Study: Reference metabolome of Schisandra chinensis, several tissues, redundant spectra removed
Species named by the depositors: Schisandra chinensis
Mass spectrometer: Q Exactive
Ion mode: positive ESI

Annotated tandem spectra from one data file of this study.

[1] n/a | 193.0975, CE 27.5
176.071|100% (C10H10NO2+), 146.060|30% (C9H8NO+), 148.040|17% (C8H6NO2+), 148.076|16% (C9H10NO+), 193.097|13% (precursor), 158.060|9% (C10H8NO+), 130.065|7% (C9H8N+), 134.060|5% (C8H8NO+), 177.074|4%, 103.055|3%
Annotation: Best ion formula, uncertain: C10H13N2O2+.
Structure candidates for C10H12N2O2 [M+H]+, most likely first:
  3-(2-aminoethyl)-5-hydroxy-1,3-dihydroindol-2-one, NCCC1C(=O)Nc2ccc(O)cc21 0.33
  not listed 0.67

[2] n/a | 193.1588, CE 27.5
133.101|100% (C10H13+), 175.148|90% (C13H19+), 135.117|76% (C10H15+), 119.086|75% (C9H11+), 193.159|73% (precursor), 95.086|52% (C7H11+), 107.086|48% (C8H11+), 105.070|47% (C8H9+), 93.070|40% (C7H9+), 81.071|39% (C6H9+)
Annotation: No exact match. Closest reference: 12-Hydroxy lauric acid, O=C(O)CCCCCCCCCCCO ([M+H-2H2O]+ 181.1587), shifted by +12.0000 (+C). That gives C13H21O+.

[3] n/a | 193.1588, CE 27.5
193.159|100% (precursor), 135.117|90% (C10H15+), 109.102|89% (C8H13+), 119.086|75% (C9H11+), 105.070|74% (C8H9+), 95.086|73% (C7H11+), 133.101|63% (C10H13+), 107.086|57% (C8H11+), 123.081|54% (C8H11O+), 175.148|46% (C13H19+)
Annotation: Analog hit: 12-Hydroxy lauric acid | O=C(O)CCCCCCCCCCCO | [M+H-2H2O]+ | delta +12.0000 | +C. Ion formula C13H21O+. The link is tentative.

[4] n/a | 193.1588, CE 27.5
83.050|100% (C5H7O+), 105.070|89% (C8H9+), 81.071|66% (C6H9+), 133.065|65%, 161.060|61%, 55.055|39% (C4H7+), 79.055|33% (C6H7+), 175.148|27% (C13H19+), 133.101|27% (C10H13+), 109.102|26% (C8H13+)
Annotation: Composition C13H21O+; not identified further.
Structure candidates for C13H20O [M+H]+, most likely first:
  pseudoionone, CC(=O)C=CC=C(C)CCC=C(C)C 0.07
  Ionone, CC(=O)C=CC1C(C)=CCCC1(C)C 0.04
  not listed 0.89

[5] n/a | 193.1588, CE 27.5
175.148|100% (C13H19+), 133.101|93% (C10H13+), 193.159|82% (precursor), 83.050|80% (C5H7O+), 119.086|73% (C9H11+), 135.117|65% (C10H15+), 81.071|54% (C6H9+), 95.086|50% (C7H11+), 107.086|48% (C8H11+), 109.102|46% (C8H13+)
Annotation: Composition C13H21O+; not identified further.

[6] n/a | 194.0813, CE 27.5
130.065|100% (C9H8N+), 148.076|64% (C9H10NO+), 176.071|51% (C10H10NO2+), 132.045|47% (C8H6NO+), 176.035|31%, 106.066|26% (C7H8N+), 158.060|21% (C10H8NO+), 166.050|17% (C8H8NO3+), 146.060|14% (C9H8NO+), 132.081|11% (C9H10N+)
Annotation: C10H12NO3+; most likely C10H11NO3 as [M+H]+. No structure assigned.

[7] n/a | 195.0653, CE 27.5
165.055|100% (C9H9O3+), 133.029|69% (C8H5O2+), 150.031|42% (C8H6O3+•), 107.050|42% (C7H7O+), 79.055|36% (C6H7+), 135.044|35% (C8H7O2+), 177.055|27% (C10H9O3+), 122.037|26% (C7H6O2+•), 149.060|24% (C9H9O2+), 163.039|19% (C9H7O3+)
Annotation: C10H11O4+; most likely C10H10O4 as [M+H]+. No structure assigned.

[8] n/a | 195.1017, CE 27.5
154.062|100% (C8H10O3+•), 107.050|33% (C7H7O+), 139.039|28% (C7H7O3+), 163.075|27% (C10H11O2+), 103.055|24% (C8H7+), 135.081|21% (C9H11O+), 105.070|11% (C8H9+), 195.102|10% (precursor), 79.055|10% (C6H7+), 91.055|8% (C7H7+)
Annotation: C11H15O3+; most likely C11H14O3 as [M+H]+. No structure assigned.
Structure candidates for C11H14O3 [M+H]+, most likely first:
  Methoxyeugenol, C=CCc1cc(OC)c(O)c(OC)c1 0.48
  not listed 0.52
